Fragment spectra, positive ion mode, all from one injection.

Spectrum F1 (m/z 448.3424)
abundant [above 25% of base peak]:
85.0286 [C4H5O2+]	448.3429 [C27H46NO4+ precursor]
less abundant [5-25%]:
60.0813 [C3H10N+]	67.0546 [C5H7+]	81.0701 [C6H9+]	93.0702 [C7H9+]	95.0857 [C7H11+]	107.0856 [C8H11+]	155.0106	183.0423
-> C27H45NO4, [M+H]+: CAR 20:4 or an isomer (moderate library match). Double-bond position and branching are not determined. RT = 377 s

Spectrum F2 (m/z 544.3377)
abundant [above 25% of base peak]:
104.1071 [C5H14NO+]	146.9819 [C2H5NaO4P+]	485.2647 [C23H43NaO7P+ loss of C3H9N]
less abundant [5-25%]:
86.0966 [C5H12N+]	339.2889 [C21H39O3+]	544.3369 [C26H52NNaO7P+ precursor]
low abundance [below 5%]:
486.2666
-> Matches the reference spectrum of LPC 18:1: C26H52NO7P, ion [M+Na]+. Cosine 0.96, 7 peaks. RT = 386 s

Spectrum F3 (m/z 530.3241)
abundant [above 25% of base peak]:
389.3056 [C25H41O3+ loss of C2H8NO4P]
less abundant [5-25%]:
67.0547 [C5H7+]	79.0545 [C6H7+]	81.0701 [C6H9+]	91.0544 [C7H7+]	93.0700 [C7H9+]	95.0857 [C7H11+]	119.0856 [C9H11+]	121.1013 [C9H13+]	390.3086
-> Fragments are those of a lysophosphatidylethanolamine. Mass fits LPE 22:4, C27H48NO7P, as [M+H]+. RT = 382 s

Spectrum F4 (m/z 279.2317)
abundant [above 25% of base peak]:
67.0547 [C5H7+]	81.0701 [C6H9+ loss of C12H22O2]	95.0856 [C7H11+ loss of C11H20O2]	109.1013 [C8H13+ loss of C10H18O2]	279.2319 [C18H31O2+ precursor]
less abundant [5-25%]:
93.0701 [C7H9+ loss of C11H22O2]	107.0856 [C8H11+ loss of C10H20O2]	123.1170 [C9H15+ loss of C9H16O2]	137.1327 [C10H17+ loss of C8H14O2]	173.1329
-> The ion is C18H31O2+. RT = 379 s

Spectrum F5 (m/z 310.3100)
abundant [above 25% of base peak]:
310.3103 [C20H40NO+ precursor]
less abundant [5-25%]:
56.0501 [C3H6N+]	57.0704 [C4H9+]	69.0703 [C5H9+]	81.0702 [C6H9+]	83.0858 [C6H11+]	95.0857 [C7H11+]	109.1010 [C8H13+]	280.3007 [C19H38N+ loss of CH2O]	292.3002 [C20H38N+ loss of H2O]
-> Ion formula probably C20H40NO+. RT = 384 s

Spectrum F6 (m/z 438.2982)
abundant [above 25% of base peak]:
266.2844 [C18H36N+ loss of C3H9O6P]	284.2948 [C18H38NO+ loss of C3H7O5P]
less abundant [5-25%]:
84.0810 [C5H10N+]	155.0106 [C3H8O5P+]	267.2879	364.2621 [C18H39NO4P+ loss of C3H6O2]	420.2879 [C21H43NO5P+ loss of H2O]	438.2986 [C21H45NO6P+ precursor]
low abundance [below 5%]:
83.0858 [C6H11+]	285.2983
-> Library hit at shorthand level: LPE O-16:1 | C21H44NO6P | [M+H]+. Double-bond position and branching are not determined. RT = 379 s

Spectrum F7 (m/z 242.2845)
abundant [above 25% of base peak]:
57.0705 [C4H9+ loss of C12H27N]	71.0859 [C5H11+ loss of C11H25N]	242.2846 [C16H36N+ precursor]
less abundant [5-25%]:
85.1014 [C6H13+ loss of C10H23N]
low abundance [below 5%]:
151.0320	206.9117	208.8839
-> The ion is C16H36N+. Likely class: Organonitrogen compounds. RT = 377 s

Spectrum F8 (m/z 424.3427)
abundant [above 25% of base peak]:
85.0286 [C4H5O2+]	424.3426 [C25H46NO4+ precursor]
less abundant [5-25%]:
60.0813 [C3H10N+]	69.0703 [C5H9+]	83.0856 [C6H11+]
low abundance [below 5%]:
55.0547	81.0701	95.0857	97.1013	144.1021
-> The ion is C25H46NO4+. RT = 376 s

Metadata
Sample origin: Mus musculus
Acquired on: Q Exactive
Run details: material: esophagus; method: reverse phase C18, positive ESI, Q Exactive; extract: methanol-water (1:1)
Dataset: ABX 3D Mouse Plates 1-16
MassIVE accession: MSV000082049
